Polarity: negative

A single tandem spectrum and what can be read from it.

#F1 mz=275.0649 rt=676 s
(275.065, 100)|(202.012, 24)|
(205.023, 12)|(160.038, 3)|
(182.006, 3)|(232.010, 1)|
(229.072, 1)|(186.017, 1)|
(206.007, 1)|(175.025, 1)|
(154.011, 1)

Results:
F1 (275.0649): Best structure, with high confidence: Flutamide, CC(C)C(=O)Nc1ccc([N+](=O)[O-])c(C(F)(F)F)c1 (C11H11F3N2O3, [M-H]-).
Structure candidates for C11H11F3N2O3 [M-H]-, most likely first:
  Flutamide, CC(C)C(=O)Nc1ccc([N+](=O)[O-])c(C(F)(F)F)c1 (95%)
  not listed (5%)
